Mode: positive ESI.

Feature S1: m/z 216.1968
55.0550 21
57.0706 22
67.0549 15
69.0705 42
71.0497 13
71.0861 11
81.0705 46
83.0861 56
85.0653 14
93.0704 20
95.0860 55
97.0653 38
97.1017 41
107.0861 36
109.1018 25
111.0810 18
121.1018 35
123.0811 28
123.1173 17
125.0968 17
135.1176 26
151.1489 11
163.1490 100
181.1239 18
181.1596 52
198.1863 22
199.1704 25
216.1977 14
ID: Composition C12H26NO2+; not identified further. Confidence 1.00. It comes off at 2.2 min.
Annotated peaks: m/z 55.0550 C4H7+; m/z 57.0706 C4H9+; m/z 67.0549 C5H7+; m/z 69.0705 C5H9+; m/z 71.0497 C4H7O+; m/z 71.0861 C5H11+; m/z 81.0705 C6H9+; m/z 83.0861 C6H11+; m/z 85.0653 C5H9O+; m/z 93.0704 C7H9+; m/z 95.0860 C7H11+; m/z 97.0653 C6H9O+; m/z 97.1017 C7H13+; m/z 107.0861 C8H11+; m/z 109.1018 C8H13+; m/z 111.0810 C7H11O+; m/z 121.1018 C9H13+ (C3H13NO2 lost); m/z 123.1173 C9H15+ (C3H11NO2 lost); m/z 135.1176 C10H15+ (C2H11NO2 lost); m/z 151.1489 C11H19+ (CH7NO2 lost); m/z 163.1490 C12H19+ (2 H2O + NH3 lost); m/z 181.1596 C12H21O+ (H2O + NH3 lost); m/z 198.1863 C12H24NO+ (H2O lost); m/z 199.1704 C12H23O2+ (NH3 lost); m/z 216.1977 precursor

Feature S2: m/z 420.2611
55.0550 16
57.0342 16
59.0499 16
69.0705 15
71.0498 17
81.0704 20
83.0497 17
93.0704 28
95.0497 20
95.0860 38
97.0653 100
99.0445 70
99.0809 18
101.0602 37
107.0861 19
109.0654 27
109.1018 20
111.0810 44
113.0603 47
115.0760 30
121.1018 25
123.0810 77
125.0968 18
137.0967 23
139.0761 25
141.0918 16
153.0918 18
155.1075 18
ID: Ion C20H38NO8+, likely [M+NH4]+ of C20H34O8; structure open. Confidence 0.93. It comes off at 2.1 min.
Annotated peaks: m/z 55.0550 C4H7+; m/z 57.0342 C3H5O+; m/z 59.0499 C3H7O+; m/z 69.0705 C5H9+; m/z 71.0498 C4H7O+; m/z 81.0704 C6H9+; m/z 83.0497 C5H7O+; m/z 93.0704 C7H9+; m/z 95.0497 C6H7O+; m/z 95.0860 C7H11+; m/z 97.0653 C6H9O+; m/z 99.0445 C5H7O2+; m/z 99.0809 C6H11O+; m/z 101.0602 C5H9O2+; m/z 107.0861 C8H11+; m/z 109.0654 C7H9O+; m/z 109.1018 C8H13+; m/z 111.0810 C7H11O+; m/z 113.0603 C6H9O2+; m/z 115.0760 C6H11O2+; m/z 121.1018 C9H13+; m/z 123.0810 C8H11O+; m/z 125.0968 C8H13O+; m/z 137.0967 C9H13O+; m/z 139.0761 C8H11O2+; m/z 141.0918 C8H13O2+; m/z 153.0918 C9H13O2+; m/z 155.1075 C9H15O2+

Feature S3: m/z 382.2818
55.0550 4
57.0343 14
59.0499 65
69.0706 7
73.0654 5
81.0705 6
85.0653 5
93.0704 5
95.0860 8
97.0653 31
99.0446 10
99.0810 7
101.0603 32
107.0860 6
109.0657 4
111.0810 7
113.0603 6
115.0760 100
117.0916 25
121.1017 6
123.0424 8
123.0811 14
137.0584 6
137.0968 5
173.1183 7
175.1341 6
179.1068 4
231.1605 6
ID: Ion C18H40NO7+, likely [M+NH4]+ of C18H36O7; structure open. Likely class: Organooxygen compounds. Confidence 0.93. It comes off at 2.2 min.
Annotated peaks: m/z 55.0550 C4H7+; m/z 57.0343 C3H5O+; m/z 59.0499 C3H7O+; m/z 69.0706 C5H9+; m/z 73.0654 C4H9O+; m/z 81.0705 C6H9+; m/z 85.0653 C5H9O+; m/z 93.0704 C7H9+; m/z 95.0860 C7H11+; m/z 97.0653 C6H9O+; m/z 99.0446 C5H7O2+; m/z 99.0810 C6H11O+; m/z 101.0603 C5H9O2+; m/z 107.0860 C8H11+; m/z 109.0657 C7H9O+; m/z 111.0810 C7H11O+; m/z 113.0603 C6H9O2+; m/z 115.0760 C6H11O2+; m/z 117.0916 C6H13O2+; m/z 121.1017 C9H13+; m/z 123.0811 C8H11O+; m/z 137.0968 C9H13O+; m/z 173.1183 C9H17O3+; m/z 175.1341 C9H19O3+; m/z 179.1068 C11H15O2+

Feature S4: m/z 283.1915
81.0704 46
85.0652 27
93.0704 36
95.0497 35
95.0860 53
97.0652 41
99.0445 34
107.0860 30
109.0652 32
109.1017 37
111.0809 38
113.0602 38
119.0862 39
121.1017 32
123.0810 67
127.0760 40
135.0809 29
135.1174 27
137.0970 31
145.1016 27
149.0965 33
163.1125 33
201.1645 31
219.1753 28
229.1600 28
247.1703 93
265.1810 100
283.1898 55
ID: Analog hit: FA 18:2;O3 | [M+H-H2O]+ | delta -28.0313 | -C2H4. (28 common, 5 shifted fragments) That gives C16H27O4+. The scaffold is a hypothesis. It comes off at 2.1 min.
Annotated peaks: m/z 81.0704 C6H9+; m/z 93.0704 C7H9+; m/z 95.0497 C6H7O+; m/z 95.0860 C7H11+; m/z 97.0652 C6H9O+; m/z 107.0860 C8H11+; m/z 109.0652 C7H9O+; m/z 109.1017 C8H13+; m/z 111.0809 C7H11O+; m/z 119.0862 C9H11+; m/z 121.1017 C9H13+; m/z 123.0810 C8H11O+; m/z 135.0809 C9H11O+; m/z 135.1174 C10H15+; m/z 137.0970 C9H13O+; m/z 145.1016 C11H13+; m/z 149.0965 C10H13O+; m/z 163.1125 C11H15O+; m/z 201.1645 C15H21+ (CH6O4 lost); m/z 229.1600 C16H21O+ (3 H2O lost); m/z 247.1703 C16H23O2+ (2 H2O lost); m/z 265.1810 C16H25O3+ (H2O lost); m/z 283.1898 precursor

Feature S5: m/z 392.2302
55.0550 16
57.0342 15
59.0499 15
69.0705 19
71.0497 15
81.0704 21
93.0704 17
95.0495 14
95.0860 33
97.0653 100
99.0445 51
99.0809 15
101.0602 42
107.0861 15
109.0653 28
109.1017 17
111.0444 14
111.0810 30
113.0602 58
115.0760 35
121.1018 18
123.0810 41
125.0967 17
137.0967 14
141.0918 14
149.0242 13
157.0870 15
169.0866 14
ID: Ion C18H34NO8+, likely [M+NH4]+ of C18H30O8; structure open. Confidence 0.96. It comes off at 2.1 min.
Structure candidates for C18H30O8 [M+NH4]+, most likely first: CC(OCC1CO1)C(OCC1CO1)C(OCC1CO1)C(C)OCC1CO1, p=0.07; C(OCC(COCC1CO1)C(COCC1CO1)COCC1CO1)C1CO1, p=0.04; something else, p=0.89
Annotated peaks: m/z 55.0550 C4H7+; m/z 57.0342 C3H5O+; m/z 59.0499 C3H7O+; m/z 69.0705 C5H9+; m/z 71.0497 C4H7O+; m/z 81.0704 C6H9+; m/z 93.0704 C7H9+; m/z 95.0495 C6H7O+; m/z 95.0860 C7H11+; m/z 97.0653 C6H9O+; m/z 99.0445 C5H7O2+; m/z 99.0809 C6H11O+; m/z 101.0602 C5H9O2+; m/z 107.0861 C8H11+; m/z 109.0653 C7H9O+; m/z 109.1017 C8H13+; m/z 111.0444 C6H7O2+; m/z 111.0810 C7H11O+; m/z 113.0602 C6H9O2+; m/z 115.0760 C6H11O2+; m/z 121.1018 C9H13+; m/z 123.0810 C8H11O+; m/z 125.0967 C8H13O+; m/z 137.0967 C9H13O+; m/z 141.0918 C8H13O2+; m/z 149.0242 C8H5O3+; m/z 157.0870 C8H13O3+; m/z 169.0866 C9H13O3+

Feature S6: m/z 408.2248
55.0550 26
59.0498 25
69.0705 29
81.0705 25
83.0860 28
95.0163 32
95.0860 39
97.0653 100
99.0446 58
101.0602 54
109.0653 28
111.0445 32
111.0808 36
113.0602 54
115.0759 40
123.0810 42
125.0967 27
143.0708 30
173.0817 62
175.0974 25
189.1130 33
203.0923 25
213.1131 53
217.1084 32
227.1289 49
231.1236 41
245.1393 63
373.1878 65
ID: Ion C18H34NO9+, likely [M+NH4]+ of C18H30O9; structure open. Confidence 0.93. It comes off at 2.1 min.
Annotated peaks: m/z 55.0550 C4H7+; m/z 59.0498 C3H7O+; m/z 69.0705 C5H9+; m/z 81.0705 C6H9+; m/z 83.0860 C6H11+; m/z 95.0860 C7H11+; m/z 97.0653 C6H9O+; m/z 99.0446 C5H7O2+; m/z 101.0602 C5H9O2+; m/z 109.0653 C7H9O+; m/z 111.0445 C6H7O2+; m/z 111.0808 C7H11O+; m/z 113.0602 C6H9O2+; m/z 115.0759 C6H11O2+; m/z 123.0810 C8H11O+; m/z 125.0967 C8H13O+; m/z 143.0708 C7H11O3+; m/z 173.0817 C8H13O4+; m/z 175.0974 C8H15O4+; m/z 189.1130 C9H17O4+; m/z 203.0923 C9H15O5+; m/z 213.1131 C11H17O4+; m/z 217.1084 C10H17O5+; m/z 227.1289 C12H19O4+; m/z 231.1236 C11H19O5+; m/z 245.1393 C12H21O5+; m/z 373.1878 C18H29O8+ (H2O + NH3 lost)

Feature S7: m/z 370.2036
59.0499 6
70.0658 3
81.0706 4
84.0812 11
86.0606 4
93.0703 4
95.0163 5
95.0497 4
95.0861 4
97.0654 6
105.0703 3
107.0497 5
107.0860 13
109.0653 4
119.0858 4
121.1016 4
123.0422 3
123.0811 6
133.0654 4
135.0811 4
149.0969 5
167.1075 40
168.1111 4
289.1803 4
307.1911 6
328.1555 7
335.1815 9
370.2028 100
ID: Formula only (level 4): ion C22H28NO4+; adduct uncertain. It comes off at 2.1 min.
Annotated peaks: m/z 59.0499 C3H7O+; m/z 70.0658 C4H8N+; m/z 81.0706 C6H9+; m/z 84.0812 C5H10N+; m/z 86.0606 C4H8NO+; m/z 93.0703 C7H9+; m/z 95.0497 C6H7O+; m/z 95.0861 C7H11+; m/z 97.0654 C6H9O+; m/z 105.0703 C8H9+; m/z 107.0497 C7H7O+; m/z 107.0860 C8H11+; m/z 109.0653 C7H9O+; m/z 119.0858 C9H11+; m/z 121.1016 C9H13+; m/z 123.0811 C8H11O+; m/z 133.0654 C9H9O+; m/z 135.0811 C9H11O+; m/z 149.0969 C10H13O+; m/z 167.1075 C10H15O2+; m/z 289.1803 C18H25O3+ (C4H3NO lost); m/z 328.1555 C19H22NO4+ (C3H6 lost); m/z 370.2028 precursor

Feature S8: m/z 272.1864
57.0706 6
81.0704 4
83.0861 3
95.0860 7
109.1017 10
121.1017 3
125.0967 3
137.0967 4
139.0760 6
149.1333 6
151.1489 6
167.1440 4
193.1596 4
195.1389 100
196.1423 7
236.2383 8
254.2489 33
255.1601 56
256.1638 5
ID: Ion C14H26NO4+, likely [M+NH4]+ of C14H22O4; structure open. Confidence 0.96. It comes off at 2.2 min.
Structure candidates for C14H22O4 [M+NH4]+, most likely first: CCC1(C(C)C)OC(=O)C(=C(C)OC(C)=O)C1C, p=0.08; CC(C)(C)CC(C)(C)C1=CC(=O)OC1CC(=O)O, p=0.06; CCC1(CC)OC(=O)C(=C(C)OC(C)=O)C1(C)C, p=0.05; something else, p=0.81
Annotated peaks: m/z 57.0706 C4H9+; m/z 81.0704 C6H9+; m/z 95.0860 C7H11+; m/z 109.1017 C8H13+; m/z 137.0967 C9H13O+; m/z 139.0760 C8H11O2+; m/z 149.1333 C11H17+; m/z 151.1489 C11H19+; m/z 195.1389 C12H19O2+ (C2H7NO2 lost); m/z 255.1601 C14H23O4+ (NH3 lost)

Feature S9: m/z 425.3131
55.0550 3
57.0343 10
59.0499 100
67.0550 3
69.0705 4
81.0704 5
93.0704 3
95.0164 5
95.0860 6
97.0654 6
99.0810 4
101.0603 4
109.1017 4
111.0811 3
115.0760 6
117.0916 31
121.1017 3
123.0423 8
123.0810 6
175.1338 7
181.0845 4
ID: Level 3: C21H44O8 | [M+H]+ | PPG (7) or isomer | CC(O)COC(C)COC(C)COC(C)COC(C)COC(C)COC(C)CO. Class: Organic oxygen compounds / Organooxygen compounds. It comes off at 2.2 min.
Annotated peaks: m/z 57.0343 C3H5O+; m/z 59.0499 C3H7O+; m/z 99.0810 C6H11O+; m/z 115.0760 C6H11O2+; m/z 117.0916 C6H13O2+; m/z 123.0810 C8H11O+; m/z 175.1338 C9H19O3+

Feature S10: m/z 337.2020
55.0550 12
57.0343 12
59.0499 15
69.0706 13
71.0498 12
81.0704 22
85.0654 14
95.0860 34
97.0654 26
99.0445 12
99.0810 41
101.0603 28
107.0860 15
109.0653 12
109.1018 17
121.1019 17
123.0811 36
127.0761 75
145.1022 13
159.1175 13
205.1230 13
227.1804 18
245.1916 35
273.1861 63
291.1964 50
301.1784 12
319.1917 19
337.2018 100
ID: Composition C19H29O5+; not identified further. Confidence 0.95. It comes off at 2.2 min.
Annotated peaks: m/z 55.0550 C4H7+; m/z 57.0343 C3H5O+; m/z 59.0499 C3H7O+; m/z 69.0706 C5H9+; m/z 71.0498 C4H7O+; m/z 81.0704 C6H9+; m/z 85.0654 C5H9O+; m/z 95.0860 C7H11+; m/z 97.0654 C6H9O+; m/z 99.0445 C5H7O2+; m/z 99.0810 C6H11O+; m/z 101.0603 C5H9O2+; m/z 107.0860 C8H11+; m/z 109.0653 C7H9O+; m/z 109.1018 C8H13+; m/z 121.1019 C9H13+; m/z 123.0811 C8H11O+; m/z 127.0761 C7H11O2+; m/z 145.1022 C11H13+; m/z 159.1175 C12H15+; m/z 205.1230 C13H17O2+; m/z 227.1804 C17H23+; m/z 245.1916 C17H25O+ (C2H4O4 lost); m/z 273.1861 C18H25O2+ (CH2O2 + H2O lost); m/z 291.1964 C18H27O3+ (CH2O2 lost); m/z 319.1917 C19H27O4+ (H2O lost); m/z 337.2018 precursor

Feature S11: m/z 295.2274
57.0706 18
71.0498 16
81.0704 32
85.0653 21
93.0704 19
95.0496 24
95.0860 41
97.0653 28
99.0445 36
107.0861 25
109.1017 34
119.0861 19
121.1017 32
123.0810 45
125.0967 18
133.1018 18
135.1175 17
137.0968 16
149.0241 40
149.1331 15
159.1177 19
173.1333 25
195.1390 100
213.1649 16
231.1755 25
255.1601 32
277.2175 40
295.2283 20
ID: Composition C18H31O3+; not identified further. Confidence 1.00. It comes off at 2.2 min.
Annotated peaks: m/z 57.0706 C4H9+; m/z 71.0498 C4H7O+; m/z 81.0704 C6H9+; m/z 85.0653 C5H9O+; m/z 93.0704 C7H9+; m/z 95.0496 C6H7O+; m/z 95.0860 C7H11+; m/z 97.0653 C6H9O+; m/z 99.0445 C5H7O2+; m/z 107.0861 C8H11+; m/z 109.1017 C8H13+; m/z 119.0861 C9H11+; m/z 121.1017 C9H13+; m/z 123.0810 C8H11O+; m/z 125.0967 C8H13O+; m/z 133.1018 C10H13+; m/z 135.1175 C10H15+; m/z 137.0968 C9H13O+; m/z 149.1331 C11H17+; m/z 159.1177 C12H15+; m/z 195.1390 C12H19O2+; m/z 213.1649 C16H21+ (C2H10O3 lost); m/z 231.1755 C16H23O+ (C2H8O2 lost); m/z 277.2175 C18H29O2+ (H2O lost); m/z 295.2283 precursor

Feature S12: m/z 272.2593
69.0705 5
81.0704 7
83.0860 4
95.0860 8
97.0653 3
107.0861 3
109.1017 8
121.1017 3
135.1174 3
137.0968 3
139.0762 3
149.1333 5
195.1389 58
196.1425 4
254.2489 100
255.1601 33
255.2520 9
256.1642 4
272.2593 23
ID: Composition C16H34NO2+; not identified further. Confidence 0.95. It comes off at 2.0 min.
Annotated peaks: m/z 69.0705 C5H9+; m/z 81.0704 C6H9+; m/z 95.0860 C7H11+; m/z 109.1017 C8H13+; m/z 149.1333 C11H17+; m/z 254.2489 C16H32NO+ (H2O lost); m/z 272.2593 precursor

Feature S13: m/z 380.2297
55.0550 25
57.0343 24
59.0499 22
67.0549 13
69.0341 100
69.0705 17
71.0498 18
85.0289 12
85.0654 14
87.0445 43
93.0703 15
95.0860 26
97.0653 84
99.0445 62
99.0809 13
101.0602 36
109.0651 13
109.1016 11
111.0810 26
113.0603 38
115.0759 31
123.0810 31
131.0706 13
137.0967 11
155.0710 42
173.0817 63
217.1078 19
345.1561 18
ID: Ion C17H34NO8+, likely [M+NH4]+ of C17H30O8; structure open. Confidence 0.92. It comes off at 2.1 min.
Annotated peaks: m/z 55.0550 C4H7+; m/z 57.0343 C3H5O+; m/z 59.0499 C3H7O+; m/z 67.0549 C5H7+; m/z 69.0341 C4H5O+; m/z 69.0705 C5H9+; m/z 71.0498 C4H7O+; m/z 85.0289 C4H5O2+; m/z 85.0654 C5H9O+; m/z 87.0445 C4H7O2+; m/z 93.0703 C7H9+; m/z 95.0860 C7H11+; m/z 97.0653 C6H9O+; m/z 99.0445 C5H7O2+; m/z 99.0809 C6H11O+; m/z 101.0602 C5H9O2+; m/z 109.0651 C7H9O+; m/z 109.1016 C8H13+; m/z 111.0810 C7H11O+; m/z 113.0603 C6H9O2+; m/z 115.0759 C6H11O2+; m/z 123.0810 C8H11O+; m/z 131.0706 C6H11O3+; m/z 137.0967 C9H13O+; m/z 155.0710 C8H11O3+; m/z 173.0817 C8H13O4+; m/z 217.1078 C10H17O5+

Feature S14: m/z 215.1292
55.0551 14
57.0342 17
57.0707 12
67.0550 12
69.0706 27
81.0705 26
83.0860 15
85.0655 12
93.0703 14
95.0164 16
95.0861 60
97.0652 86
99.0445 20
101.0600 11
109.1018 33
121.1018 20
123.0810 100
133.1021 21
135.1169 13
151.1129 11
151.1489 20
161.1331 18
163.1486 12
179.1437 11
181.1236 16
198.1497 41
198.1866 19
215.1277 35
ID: Ion C11H19O4+, likely [M+H]+ of C11H18O4; structure open. Confidence 0.91. It comes off at 2.0 min.
Annotated peaks: m/z 55.0551 C4H7+; m/z 57.0342 C3H5O+; m/z 57.0707 C4H9+; m/z 67.0550 C5H7+; m/z 69.0706 C5H9+; m/z 81.0705 C6H9+; m/z 83.0860 C6H11+; m/z 85.0655 C5H9O+; m/z 93.0703 C7H9+; m/z 95.0861 C7H11+; m/z 97.0652 C6H9O+; m/z 99.0445 C5H7O2+; m/z 101.0600 C5H9O2+; m/z 109.1018 C8H13+; m/z 121.1018 C9H13+ (C2H6O4 lost); m/z 123.0810 C8H11O+ (C3H8O3 lost); m/z 133.1021 C10H13+ (CH6O4 lost); m/z 135.1169 C10H15+ (CH4O4 lost); m/z 151.1129 C10H15O+ (CH2O2 + H2O lost); m/z 215.1277 precursor

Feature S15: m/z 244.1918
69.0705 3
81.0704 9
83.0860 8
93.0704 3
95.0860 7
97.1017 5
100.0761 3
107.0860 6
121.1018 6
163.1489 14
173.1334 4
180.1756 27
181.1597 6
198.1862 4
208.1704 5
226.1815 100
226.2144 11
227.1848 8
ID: Ion C13H26NO3+, likely [M+H]+ of C13H25NO3; structure open. Likely class: Fatty Acyls. Confidence 0.98. It comes off at 2.2 min.
Structure candidates for C13H25NO3 [M+H]+, most likely first: 13-amino-13-oxotridecanoic acid, NC(=O)CCCCCCCCCCCC(=O)O (in silico), p=0.21; something else, p=0.79
Annotated peaks: m/z 81.0704 C6H9+; m/z 83.0860 C6H11+; m/z 95.0860 C7H11+; m/z 97.1017 C7H13+; m/z 107.0860 C8H11+; m/z 121.1018 C9H13+; m/z 163.1489 C12H19+ (CH7NO3 lost); m/z 180.1756 C12H22N+ (CH2O2 + H2O lost); m/z 181.1597 C12H21O+ (CH5NO2 lost); m/z 198.1862 C12H24NO+ (CH2O2 lost); m/z 208.1704 C13H22NO+ (2 H2O lost); m/z 226.1815 C13H24NO2+ (H2O lost)

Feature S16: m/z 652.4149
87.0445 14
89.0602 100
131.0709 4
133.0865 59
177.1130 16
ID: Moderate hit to HO-PEG14-OH, OCCOCCOCCOCCOCCOCCOCCOCCOCCOCCOCCOCCOCCOCCO; C28H58O15 as [M+NH4]+. The formula is firmer than the structure. It comes off at 2.0 min.
Annotated peaks: m/z 87.0445 C4H7O2+; m/z 89.0602 C4H9O2+; m/z 131.0709 C6H11O3+; m/z 133.0865 C6H13O3+; m/z 177.1130 C8H17O4+

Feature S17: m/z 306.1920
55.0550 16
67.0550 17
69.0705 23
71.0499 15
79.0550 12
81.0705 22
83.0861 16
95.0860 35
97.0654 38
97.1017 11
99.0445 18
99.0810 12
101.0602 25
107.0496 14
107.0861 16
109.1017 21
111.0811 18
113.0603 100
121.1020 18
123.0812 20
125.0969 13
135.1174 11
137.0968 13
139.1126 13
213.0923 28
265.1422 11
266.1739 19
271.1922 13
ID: Ion C14H28NO6+, likely [M+NH4]+ of C14H24O6; structure open. Confidence 0.91. It comes off at 2.2 min.
Annotated peaks: m/z 55.0550 C4H7+; m/z 67.0550 C5H7+; m/z 69.0705 C5H9+; m/z 71.0499 C4H7O+; m/z 79.0550 C6H7+; m/z 81.0705 C6H9+; m/z 83.0861 C6H11+; m/z 95.0860 C7H11+; m/z 97.0654 C6H9O+; m/z 97.1017 C7H13+; m/z 99.0445 C5H7O2+; m/z 99.0810 C6H11O+; m/z 101.0602 C5H9O2+; m/z 107.0496 C7H7O+; m/z 107.0861 C8H11+; m/z 109.1017 C8H13+; m/z 111.0811 C7H11O+; m/z 113.0603 C6H9O2+; m/z 121.1020 C9H13+; m/z 123.0812 C8H11O+; m/z 125.0969 C8H13O+; m/z 135.1174 C10H15+; m/z 137.0968 C9H13O+; m/z 139.1126 C9H15O+

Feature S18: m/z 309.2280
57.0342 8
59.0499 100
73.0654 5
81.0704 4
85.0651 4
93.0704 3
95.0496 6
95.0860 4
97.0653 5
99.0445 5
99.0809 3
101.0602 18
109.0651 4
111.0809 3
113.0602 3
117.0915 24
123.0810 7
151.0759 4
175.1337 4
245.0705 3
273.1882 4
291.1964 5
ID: Ion C15H33O6+, likely [M+H]+ of C15H32O6; structure open. Likely class: Organooxygen compounds. Confidence 0.99. It comes off at 2.1 min.
Structure candidates for C15H32O6 [M+H]+, most likely first: PPG (5), CC(O)COC(C)COC(C)COC(C)COC(C)CO, p=0.22; something else, p=0.78
Annotated peaks: m/z 57.0342 C3H5O+; m/z 59.0499 C3H7O+; m/z 73.0654 C4H9O+; m/z 95.0496 C6H7O+; m/z 97.0653 C6H9O+; m/z 99.0445 C5H7O2+; m/z 101.0602 C5H9O2+; m/z 117.0915 C6H13O2+; m/z 123.0810 C8H11O+

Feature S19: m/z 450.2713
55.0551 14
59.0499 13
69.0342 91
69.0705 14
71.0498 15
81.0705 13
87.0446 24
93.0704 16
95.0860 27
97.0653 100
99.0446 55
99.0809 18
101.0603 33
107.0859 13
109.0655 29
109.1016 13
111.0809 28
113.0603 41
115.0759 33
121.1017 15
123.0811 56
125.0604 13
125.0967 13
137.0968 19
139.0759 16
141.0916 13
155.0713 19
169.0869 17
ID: Ion C21H40NO9+, likely [M+NH4]+ of C21H36O9; structure open. Confidence 0.95. It comes off at 2.2 min.
Annotated peaks: m/z 55.0551 C4H7+; m/z 59.0499 C3H7O+; m/z 69.0342 C4H5O+; m/z 69.0705 C5H9+; m/z 71.0498 C4H7O+; m/z 81.0705 C6H9+; m/z 87.0446 C4H7O2+; m/z 93.0704 C7H9+; m/z 95.0860 C7H11+; m/z 97.0653 C6H9O+; m/z 99.0446 C5H7O2+; m/z 99.0809 C6H11O+; m/z 101.0603 C5H9O2+; m/z 107.0859 C8H11+; m/z 109.0655 C7H9O+; m/z 109.1016 C8H13+; m/z 111.0809 C7H11O+; m/z 113.0603 C6H9O2+; m/z 115.0759 C6H11O2+; m/z 121.1017 C9H13+; m/z 123.0811 C8H11O+; m/z 125.0604 C7H9O2+; m/z 125.0967 C8H13O+; m/z 137.0968 C9H13O+; m/z 139.0759 C8H11O2+; m/z 141.0916 C8H13O2+; m/z 155.0713 C8H11O3+; m/z 169.0869 C9H13O3+

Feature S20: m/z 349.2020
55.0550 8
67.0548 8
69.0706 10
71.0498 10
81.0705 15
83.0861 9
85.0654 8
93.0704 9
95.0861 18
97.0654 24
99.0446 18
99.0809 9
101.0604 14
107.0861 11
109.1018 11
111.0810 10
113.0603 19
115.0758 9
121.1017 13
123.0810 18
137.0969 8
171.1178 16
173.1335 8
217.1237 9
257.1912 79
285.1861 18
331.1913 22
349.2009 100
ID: Composition C20H29O5+; not identified further. Confidence 0.99. It comes off at 2.2 min.
Annotated peaks: m/z 55.0550 C4H7+; m/z 67.0548 C5H7+; m/z 69.0706 C5H9+; m/z 71.0498 C4H7O+; m/z 81.0705 C6H9+; m/z 83.0861 C6H11+; m/z 85.0654 C5H9O+; m/z 93.0704 C7H9+; m/z 95.0861 C7H11+; m/z 97.0654 C6H9O+; m/z 99.0446 C5H7O2+; m/z 99.0809 C6H11O+; m/z 101.0604 C5H9O2+; m/z 107.0861 C8H11+; m/z 109.1018 C8H13+; m/z 111.0810 C7H11O+; m/z 113.0603 C6H9O2+; m/z 115.0758 C6H11O2+; m/z 121.1017 C9H13+; m/z 123.0810 C8H11O+; m/z 137.0969 C9H13O+; m/z 171.1178 C13H15+; m/z 173.1335 C13H17+; m/z 217.1237 C14H17O2+; m/z 257.1912 C18H25O+ (C2H4O4 lost); m/z 285.1861 C19H25O2+ (CH2O2 + H2O lost); m/z 331.1913 C20H27O4+ (H2O lost); m/z 349.2009 precursor

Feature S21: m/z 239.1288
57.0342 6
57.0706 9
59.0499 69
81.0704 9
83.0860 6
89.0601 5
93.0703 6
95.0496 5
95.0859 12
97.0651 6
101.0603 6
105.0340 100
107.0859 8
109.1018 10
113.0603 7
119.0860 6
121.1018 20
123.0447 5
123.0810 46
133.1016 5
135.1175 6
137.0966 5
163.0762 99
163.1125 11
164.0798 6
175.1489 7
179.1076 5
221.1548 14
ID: Ion C13H19O4+, likely [M+H]+ of C13H18O4; structure open. Likely class: Benzene and substituted derivatives. Confidence 0.93. It comes off at 2.1 min.
Annotated peaks: m/z 57.0342 C3H5O+; m/z 57.0706 C4H9+; m/z 59.0499 C3H7O+; m/z 81.0704 C6H9+; m/z 83.0860 C6H11+; m/z 89.0601 C4H9O2+; m/z 93.0703 C7H9+; m/z 95.0496 C6H7O+; m/z 95.0859 C7H11+; m/z 97.0651 C6H9O+; m/z 101.0603 C5H9O2+; m/z 105.0340 C7H5O+; m/z 107.0859 C8H11+; m/z 109.1018 C8H13+; m/z 113.0603 C6H9O2+; m/z 119.0860 C9H11+; m/z 121.1018 C9H13+; m/z 123.0447 C7H7O2+; m/z 123.0810 C8H11O+; m/z 133.1016 C10H13+; m/z 135.1175 C10H15+; m/z 137.0966 C9H13O+; m/z 163.0762 C10H11O2+ (C3H8O2 lost); m/z 163.1125 C11H15O+ (C2H4O3 lost); m/z 179.1076 C11H15O2+ (C2H4O2 lost)

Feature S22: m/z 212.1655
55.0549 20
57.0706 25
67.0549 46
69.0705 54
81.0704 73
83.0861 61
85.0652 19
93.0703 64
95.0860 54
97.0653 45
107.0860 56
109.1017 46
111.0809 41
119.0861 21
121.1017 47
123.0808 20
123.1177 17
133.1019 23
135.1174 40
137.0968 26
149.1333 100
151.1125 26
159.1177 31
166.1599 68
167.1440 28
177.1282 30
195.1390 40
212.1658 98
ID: Composition C12H22NO2+; not identified further. Confidence 1.00. It comes off at 2.1 min.
Annotated peaks: m/z 55.0549 C4H7+; m/z 57.0706 C4H9+; m/z 67.0549 C5H7+; m/z 69.0705 C5H9+; m/z 81.0704 C6H9+; m/z 83.0861 C6H11+; m/z 85.0652 C5H9O+; m/z 93.0703 C7H9+; m/z 95.0860 C7H11+; m/z 97.0653 C6H9O+; m/z 107.0860 C8H11+; m/z 109.1017 C8H13+; m/z 111.0809 C7H11O+; m/z 119.0861 C9H11+ (C3H11NO2 lost); m/z 121.1017 C9H13+ (C3H9NO2 lost); m/z 123.0808 C8H11O+ (C4H11NO lost); m/z 123.1177 C9H15+ (C3H7NO2 lost); m/z 133.1019 C10H13+ (C2H9NO2 lost); m/z 135.1174 C10H15+ (C2H7NO2 lost); m/z 137.0968 C9H13O+ (C3H9NO lost); m/z 149.1333 C11H17+ (CH5NO2 lost); m/z 151.1125 C10H15O+ (C2H7NO lost); m/z 159.1177 C12H15+ (2 H2O + NH3 lost); m/z 166.1599 C11H20N+ (CH2O2 lost); m/z 167.1440 C11H19O+ (CH3NO lost); m/z 177.1282 C12H17O+ (H2O + NH3 lost); m/z 195.1390 C12H19O2+ (NH3 lost); m/z 212.1658 precursor
